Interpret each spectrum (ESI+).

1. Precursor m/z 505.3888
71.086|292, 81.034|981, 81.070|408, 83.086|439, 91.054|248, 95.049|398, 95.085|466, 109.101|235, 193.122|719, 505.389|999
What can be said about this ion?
Composition C31H53O5+; not identified further. Estimated probability 0.97. Retention time: 859 s.
Assigned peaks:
505.389 = C31H53O5+ (precursor)
193.122 = C12H17O2+
109.101 = C8H13+
95.085 = C7H11+
95.049 = C6H7O+
91.054 = C7H7+
83.086 = C6H11+
81.070 = C6H9+
81.034 = C5H5O+
71.086 = C5H11+

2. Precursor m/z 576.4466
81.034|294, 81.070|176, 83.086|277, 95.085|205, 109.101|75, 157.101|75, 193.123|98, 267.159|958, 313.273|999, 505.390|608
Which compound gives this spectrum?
Ion C31H62NO8+, likely [M+NH4]+ of C31H58O8; structure open. Estimated probability 0.95. Retention time: 861 s.
Assigned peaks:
505.390 = C31H53O5+ loss of H9NO3
313.273 = C19H37O3+
267.159 = C15H23O4+
193.123 = C12H17O2+
157.101 = C12H13+
109.101 = C8H13+
95.085 = C7H11+
83.086 = C6H11+
81.070 = C6H9+
81.034 = C5H5O+

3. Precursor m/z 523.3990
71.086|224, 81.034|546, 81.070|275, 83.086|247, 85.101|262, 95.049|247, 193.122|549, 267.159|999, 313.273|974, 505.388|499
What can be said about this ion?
Ion C31H55O6+, likely [M+H]+ of C31H54O6; structure open. Estimated probability 0.80. Retention time: 861 s.
Assigned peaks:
505.388 = C31H53O5+ loss of H2O
313.273 = C19H37O3+
267.159 = C15H23O4+
193.122 = C12H17O2+
95.049 = C6H7O+
85.101 = C6H13+
83.086 = C6H11+
81.070 = C6H9+
81.034 = C5H5O+
71.086 = C5H11+

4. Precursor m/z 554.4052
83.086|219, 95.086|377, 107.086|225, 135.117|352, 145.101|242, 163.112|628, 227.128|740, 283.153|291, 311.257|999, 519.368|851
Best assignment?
Ion C31H56NO7+, likely [M+NH4]+ of C31H52O7; structure open. Estimated probability 0.94. Retention time: 864 s.
Assigned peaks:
519.368 = C31H51O6+ loss of H2O + NH3
311.257 = C19H35O3+
283.153 = C15H23O5+
227.128 = C12H19O4+
163.112 = C11H15O+
145.101 = C11H13+
135.117 = C10H15+
107.086 = C8H11+
95.086 = C7H11+
83.086 = C6H11+

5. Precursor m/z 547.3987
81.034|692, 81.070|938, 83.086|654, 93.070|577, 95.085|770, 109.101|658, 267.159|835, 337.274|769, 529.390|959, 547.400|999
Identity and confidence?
Ion formula probably C33H55O6+. Estimated probability 0.85. Retention time: 872 s.
Assigned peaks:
547.400 = C33H55O6+ (precursor)
529.390 = C33H53O5+ loss of H2O
337.274 = C21H37O3+
267.159 = C15H23O4+
109.101 = C8H13+
95.085 = C7H11+
93.070 = C7H9+
83.086 = C6H11+
81.070 = C6H9+
81.034 = C5H5O+

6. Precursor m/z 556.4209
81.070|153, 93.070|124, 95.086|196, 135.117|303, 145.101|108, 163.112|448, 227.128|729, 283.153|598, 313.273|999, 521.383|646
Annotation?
Ion C31H58NO7+, likely [M+NH4]+ of C31H54O7; structure open. Estimated probability 0.98. Retention time: 880 s.
Assigned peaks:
521.383 = C31H53O6+ loss of H2O + NH3
313.273 = C19H37O3+
283.153 = C15H23O5+
227.128 = C12H19O4+
163.112 = C11H15O+
145.101 = C11H13+
135.117 = C10H15+
95.086 = C7H11+
93.070 = C7H9+
81.070 = C6H9+

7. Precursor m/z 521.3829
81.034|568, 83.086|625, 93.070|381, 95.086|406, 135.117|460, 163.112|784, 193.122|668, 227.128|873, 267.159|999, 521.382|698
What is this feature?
Ion formula probably C31H53O6+. Estimated probability 0.89. May be an in-source fragment of scan 6. Retention time: 880 s.
Assigned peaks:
521.382 = C31H53O6+ (precursor)
267.159 = C15H23O4+
227.128 = C12H19O4+
193.122 = C12H17O2+
163.112 = C11H15O+
135.117 = C10H15+
95.086 = C7H11+
93.070 = C7H9+
83.086 = C6H11+
81.034 = C5H5O+

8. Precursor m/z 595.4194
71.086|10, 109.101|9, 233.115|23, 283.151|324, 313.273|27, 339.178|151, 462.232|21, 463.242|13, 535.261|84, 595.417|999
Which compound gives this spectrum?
Ion C32H60NaO8+, likely [M+Na]+ of C32H60O8; structure open. Estimated probability 0.94. Retention time: 889 s.
Assigned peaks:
595.417 = C32H60NaO8+ (precursor)
339.178 = C16H28NaO6+
313.273 = C19H37O3+
283.151 = C13H24NaO5+
233.115 = C12H18NaO3+

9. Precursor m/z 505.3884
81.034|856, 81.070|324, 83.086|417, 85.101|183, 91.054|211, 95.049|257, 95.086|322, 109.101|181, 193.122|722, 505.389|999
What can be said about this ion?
Composition C31H53O5+; not identified further. Estimated probability 0.97. Retention time: 903 s.
Assigned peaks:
505.389 = C31H53O5+ (precursor)
193.122 = C12H17O2+
109.101 = C8H13+
95.086 = C7H11+
95.049 = C6H7O+
91.054 = C7H7+
85.101 = C6H13+
83.086 = C6H11+
81.070 = C6H9+
81.034 = C5H5O+

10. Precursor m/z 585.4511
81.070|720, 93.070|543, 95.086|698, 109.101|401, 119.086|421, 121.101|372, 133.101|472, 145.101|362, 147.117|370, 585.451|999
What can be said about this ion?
Composition C37H61O5+; not identified further. Estimated probability 0.96. Retention time: 907 s.
Assigned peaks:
585.451 = C37H61O5+ (precursor)
147.117 = C11H15+
145.101 = C11H13+
133.101 = C10H13+
121.101 = C9H13+
119.086 = C9H11+
109.101 = C8H13+
95.086 = C7H11+
93.070 = C7H9+
81.070 = C6H9+

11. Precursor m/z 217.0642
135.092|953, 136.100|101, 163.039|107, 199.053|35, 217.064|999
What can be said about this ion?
C8H13N2O3S+ fits the precursor and fragments; [M+H]+ of C8H12N2O3S. Structure not assigned. Retention time: 940 s.
Assigned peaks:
217.064 = C8H13N2O3S+ (precursor)
136.100 = C8H12N2+•
135.092 = C8H11N2+ loss of H2O3S

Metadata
Organism: Solanum lycopersicum
Acquired on: Q Exactive
Method: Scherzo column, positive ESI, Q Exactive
Extract: methanol-water (1:1)
Material: Leaves
Project: Tomato Endophyte Positive Mode
Accession: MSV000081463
